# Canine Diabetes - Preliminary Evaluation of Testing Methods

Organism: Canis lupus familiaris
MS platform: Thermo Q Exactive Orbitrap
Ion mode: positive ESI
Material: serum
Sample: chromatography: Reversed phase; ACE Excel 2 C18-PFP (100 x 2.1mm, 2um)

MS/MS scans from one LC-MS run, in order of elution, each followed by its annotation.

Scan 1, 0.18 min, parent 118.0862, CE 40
58.0655 (10, C3H8N+ (loss of C2H4O2)), 59.0733 (12), 60.0448 (100, C2H6NO+ (loss of C3H6O)), 118.0864 (58, C5H12NO2+ precursor)
-> Composition C5H12NO2+; not identified further.

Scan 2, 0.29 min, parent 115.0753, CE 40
55.0181 (4, C3H3O+ (loss of C3H8O)), 55.0546 (11, C4H7+ (loss of C2H4O2)), 55.9346 (7), 56.9652 (10), 57.0337 (7, C3H5O+ (loss of C3H6O)), 69.0336 (8, C4H5O+ (loss of C2H6O)), 69.0700 (100, C5H9+ (loss of CH2O2)), 70.0651 (6), 71.0492 (9, C4H7O+ (loss of C2H4O)), 72.9370 (7), 73.0648 (16, C4H9O+ (loss of C2H2O)), 75.0260 (4), 79.0542 (5, C6H7+ (loss of 2 H2O)), 86.0599 (10), 90.9477 (4), 93.0368 (16), 97.0283 (4), 97.0648 (29, C6H9O+ (loss of H2O)), 115.0752 (7, C6H11O2+ precursor)
-> Likely formula C6H10O2 ([M+H]+, ion C6H11O2+). Class: Lactones.
Ranked candidates for C6H10O2 [M+H]+: 0.08 5-Hexanolide, CC1CCCC(=O)O1 | 0.07 Caprolactone, O=C1CCCCCO1 | 0.85 none of these

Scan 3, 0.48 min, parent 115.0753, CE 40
55.0182 (8, C3H3O+ (loss of C3H8O)), 55.0545 (12, C4H7+ (loss of C2H4O2)), 55.9347 (15), 56.9651 (22), 57.0337 (9, C3H5O+ (loss of C3H6O)), 69.0337 (17, C4H5O+ (loss of C2H6O)), 69.0700 (100, C5H9+ (loss of CH2O2)), 70.0652 (8), 71.0494 (9, C4H7O+ (loss of C2H4O)), 72.9371 (14), 73.0647 (20, C4H9O+ (loss of C2H2O)), 75.0262 (7), 86.0601 (16), 87.0441 (4, C4H7O2+ (loss of C2H4)), 88.0757 (5), 90.9474 (11), 93.0368 (27), 97.0282 (5), 97.0649 (30, C6H9O+ (loss of H2O)), 115.0752 (11, C6H11O2+ precursor)
-> Likely formula C6H10O2 ([M+H]+, ion C6H11O2+). Class: Lactones.
Ranked candidates for C6H10O2 [M+H]+: 0.08 5-Hexanolide, CC1CCCC(=O)O1 | 0.07 Caprolactone, O=C1CCCCCO1 | 0.85 none of these

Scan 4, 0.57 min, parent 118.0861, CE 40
56.9425 (13), 56.9650 (4), 58.0654 (16, C3H8N+ (loss of C2H4O2)), 59.0732 (21), 60.0447 (86, C2H6NO+ (loss of C3H6O)), 68.9521 (7), 72.9371 (20), 90.9477 (18), 108.9579 (10), 118.0864 (100, C5H12NO2+ precursor)
-> Composition C5H12NO2+; not identified further.

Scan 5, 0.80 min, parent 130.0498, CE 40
55.0547 (9, C4H7+ (loss of CHNO3)), 56.9651 (7), 57.0339 (52, C3H5O+ (loss of C2H3NO2)), 69.0337 (100, C4H5O+ (loss of CH3NO2)), 70.0370 (9), 70.0653 (20), 71.0492 (7, C4H7O+ (loss of CHNO2)), 81.0335 (6), 83.0492 (10), 83.0605 (7), 84.0443 (57, C4H6NO+ (loss of CH2O2)), 84.9598 (7), 85.0285 (6, C4H5O2+ (loss of CH3NO)), 88.0508 (10), 97.0074 (7), 99.0441 (11), 130.0499 (8, C5H8NO3+ precursor)
-> Tentative composition C5H8NO3+.

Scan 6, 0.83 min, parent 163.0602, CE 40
53.0388 (7, C4H5+), 56.9651 (28), 57.0338 (43, C3H5O+), 69.0336 (100, C4H5O+ (loss of C2H6O4)), 70.0654 (6), 71.0490 (26, C4H7O+ (loss of C2H4O4)), 73.0285 (20, C3H5O2+ (loss of C3H6O3)), 81.0334 (22, C5H5O+ (loss of CH6O4)), 83.0129 (10, C4H3O2+ (loss of C2H8O3)), 83.0492 (17, C5H7O+ (loss of CH4O4)), 84.9597 (81), 85.0285 (44, C4H5O2+ (loss of C2H6O3)), 87.0441 (7, C4H7O2+ (loss of C2H4O3)), 98.0598 (7), 98.9752 (24), 99.0440 (33, C5H7O2+ (loss of CH2O2 + H2O)), 102.9701 (10), 109.0277 (8, C6H5O2+ (loss of 3 H2O)), 111.0203 (8), 116.0705 (9), 116.9658 (23), 116.9855 (11), 117.0546 (39, C5H9O3+ (loss of CH2O2)), 120.0253 (12), 120.9812 (7), 135.0072 (8), 139.9819 (11), 158.0115 (6)
-> Composition C6H11O5+; not identified further.

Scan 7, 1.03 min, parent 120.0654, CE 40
58.0655 (100, C3H8N+ (loss of CH2O3)), 60.0447 (4, C2H6NO+ (loss of C2H4O2)), 84.9597 (11), 102.0551 (6, C4H8NO2+ (loss of H2O)), 103.0628 (13), 120.0657 (55, C4H10NO3+ precursor)
-> Composition C4H10NO3+; not identified further.
Ranked candidates for C4H9NO3 [M+H]+: 0.07 2-hydroxy-N,N-dimethyl-2-oxoethanamine oxide, C[N+](C)([O-])CC(=O)O (in silico) | 0.04 2-[hydroxy(methyl)amino]propanoic acid, CC(C(=O)O)N(C)O (in silico) | 0.89 none of these

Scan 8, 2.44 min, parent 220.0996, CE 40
56.0497 (13, C3H6N+), 84.0444 (100, C4H6NO+), 110.9797 (8), 130.0494 (61, C5H8NO3+ (loss of C4H10S)), 182.1349 (11)
-> Composition C9H18NO3S+; not identified further. Class: Carboxylic acids and derivatives.
Ranked candidates: 0.09 CCC[S+](C)CC(NC(C)=O)C(=O)O as [M]+ (in silico) | 0.06 2-acetamido-3-butan-2-ylsulfanylpropanoic acid, CCC(C)SCC(NC(C)=O)C(=O)O as [M+H]+ | 0.05 2-acetamido-3-butylsulfanylpropanoic acid, CCCCSCC(NC(C)=O)C(=O)O as [M+H]+ | 0.04 CC[S+](CC)CC(NC(C)=O)C(=O)O as [M]+ (in silico) | 0.76 none of these

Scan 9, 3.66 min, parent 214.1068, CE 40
55.9348 (16), 70.0653 (100, C4H8N+), 84.9598 (23), 110.0695 (14), 116.0706 (62, C5H10NO2+ (loss of C5H6O2)), 172.9522 (25)
-> Composition C10H16NO4+; not identified further. Class: Carboxylic acids and derivatives.

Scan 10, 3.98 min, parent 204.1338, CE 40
57.0450 (39, C2H5N2+), 60.0445 (6, C2H6NO+), 70.0652 (5, C4H8N+), 71.0492 (78, C4H7O+), 71.0604 (66, C3H7N2+), 72.9372 (13), 84.9600 (9), 86.9247 (5), 88.0757 (7, C4H10NO+), 99.0444 (6, C5H7O2+), 102.9701 (5), 113.9638 (9), 117.0545 (6, C5H9O3+ (loss of C3H9N3)), 131.9740 (12), 134.0811 (27, C5H12NO3+ (loss of C3H6N2)), 158.1282 (54, C7H16N3O+ (loss of CH2O2)), 170.0435 (5), 181.1733 (5), 204.1339 (100, C8H18N3O3+ precursor)
-> Likely formula C8H17N3O3 ([M+H]+, ion C8H18N3O3+). Class: Carboxylic acids and derivatives.

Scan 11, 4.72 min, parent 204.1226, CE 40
60.0810 (10, C3H10N+ protonated trimethylamine), 85.0284 (100, C4H5O2+ acylcarnitine marker), 145.0490 (4, C6H9O4+ (loss of C3H9N)), 204.1228 (15, C9H18NO4+ precursor)
-> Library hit: Acetylcarnitine; C9H17NO4; [M+H]+; [O-]C(=O)CC(C[N+](C)(C)C)OC(C)=O. In shorthand, CAR 2:0.

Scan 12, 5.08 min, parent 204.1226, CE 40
60.0811 (9, C3H10N+ protonated trimethylamine), 85.0285 (100, C4H5O2+ acylcarnitine marker), 131.9742 (4), 145.0490 (7, C6H9O4+ (*CC(CC(=O)O)OC(C)=O)), 204.1224 (16, C9H18NO4+ precursor)
-> C9H18NO4, seen as [M]+. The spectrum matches Acetylcarnitine, CC(=O)OC(CC(=O)O)C[N+](C)(C)C (MSI level 2). Class: Lipids and lipid-like molecules > Fatty Acyls.

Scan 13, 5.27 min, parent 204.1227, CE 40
60.0810 (7, C3H10N+), 72.9372 (13), 84.9597 (5), 85.0285 (100, C4H5O2+), 90.9478 (7), 131.9735 (4), 194.9427 (4), 204.1230 (17, C9H18NO4+ precursor)
-> Composition C9H18NO4+; not identified further.

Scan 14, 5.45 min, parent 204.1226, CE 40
60.0810 (6, C3H10N+), 72.9372 (9), 84.9595 (7), 85.0285 (100, C4H5O2+), 86.0966 (7, C5H12N+), 90.9477 (10), 113.9635 (8), 131.9738 (6), 145.0499 (5, C6H9O4+ (loss of C3H9N)), 204.1220 (7, C9H18NO4+ precursor)
-> Composition C9H18NO4+; not identified further. Class: Carboxylic acids and derivatives.

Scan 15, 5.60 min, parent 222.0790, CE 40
56.0497 (6, C3H6N+), 82.0131 (4), 84.0446 (29, C4H6NO+), 88.0392 (100, C3H6NO2+), 97.9978 (4), 130.0498 (27, C5H8NO3+ (loss of C3H8OS)), 207.1271 (4)
-> Likely formula C8H15NO4S ([M+H]+, ion C8H16NO4S+). Class: Carboxylic acids and derivatives.
Ranked candidates for C8H15NO4S [M+H]+: 0.30 N-Acetyl-S- (3-hydroxypropyl)-cysteine, CC(=O)NC(CSCCCO)C(=O)O | 0.30 N-Acetyl-S-(2-hydroxypropyl)-cysteine, CC(=O)NC(CSCC(C)O)C(=O)O | 0.40 none of these

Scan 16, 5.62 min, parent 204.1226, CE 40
84.9597 (21), 85.0285 (100, C4H5O2+), 90.9476 (17), 131.9741 (17), 204.1229 (13, C9H18NO4+ precursor)
-> Composition C9H18NO4+; not identified further.
Ranked candidates for C9H18NO4 [M+H]+: 0.25 Acetylcarnitine, CC(=O)OC(CC(=O)O)C[N+](C)(C)C | 0.75 none of these

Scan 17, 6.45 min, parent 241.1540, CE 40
58.0655 (36, C3H8N+), 62.0044 (2), 70.0651 (2, C4H8N+), 84.0808 (14, C5H10N+), 110.0711 (3), 128.1064 (8, C7H14NO+), 174.9640 (2), 196.0968 (4, C10H14NO3+ (loss of C2H7N)), 241.1550 (100, C12H21N2O3+ precursor)
-> Composition C12H21N2O3+; not identified further.
Ranked candidates: 0.30 N,N-dimethyl-prolyl-proline, C[N+]1(C)CCCC1C(=O)N1CCCC1C(=O)O as [M]+ | 0.03 CN(C)CCC=CC(=O)N1CCCC1C(=O)O as [M+H]+ (in silico) | 0.67 none of these

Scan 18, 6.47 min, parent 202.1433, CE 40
55.9345 (13), 69.0702 (18, C5H9+), 72.9374 (18), 84.9594 (19), 98.0964 (100, C6H12N+), 116.1066 (49, C6H14NO+ (loss of C4H6O2)), 144.1013 (61, C7H14NO2+ (loss of C3H6O)), 150.9789 (13), 174.9859 (16)
-> Likely formula C10H19NO3 ([M+H]+, ion C10H20NO3+). Class: Carboxylic acids and derivatives.
Ranked candidates for C10H19NO3 [M+H]+: 0.20 CCC(C)C(NCCC(C)=O)C(=O)O (in silico) | 0.08 CC(=O)CC(C)NC(C(=O)O)C(C)C | 0.72 none of these

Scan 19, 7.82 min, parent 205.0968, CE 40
84.9593 (5), 96.1020 (4), 115.0541 (6, C9H7+ (loss of C2H6N2O2)), 118.0647 (61, C8H8N+ (*c1c[nH]c2ccccc12)), 132.0813 (16, C9H10N+ (*Cc1c[nH]c2ccccc12)), 143.0730 (7), 144.0811 (22, C10H10N+ (loss of CH3NO2)), 145.0648 (5), 146.0600 (100, C9H8NO+ (loss of C2H5NO)), 159.0908 (5, C10H11N2+ tryptophan immonium), 188.0706 (50, C11H10NO2+ (loss of NH3))
-> C11H12N2O2, seen as [M+H]+. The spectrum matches Tryptophan, C(N)(Cc1c[nH]c2ccccc12)C(=O)O (MSI level 2).

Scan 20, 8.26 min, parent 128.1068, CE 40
55.0546 (8, C4H7+ (loss of C3H7NO)), 69.0700 (12, C5H9+ (loss of C2H5NO)), 82.0652 (11, C5H8N+ (loss of C2H6O)), 83.0491 (9, C5H7O+ (loss of C2H7N)), 83.0857 (6, C6H11+ (loss of CH3NO)), 84.0154 (6), 86.0966 (100, C5H12N+ (loss of C2H2O))
-> Composition C7H14NO+; not identified further.
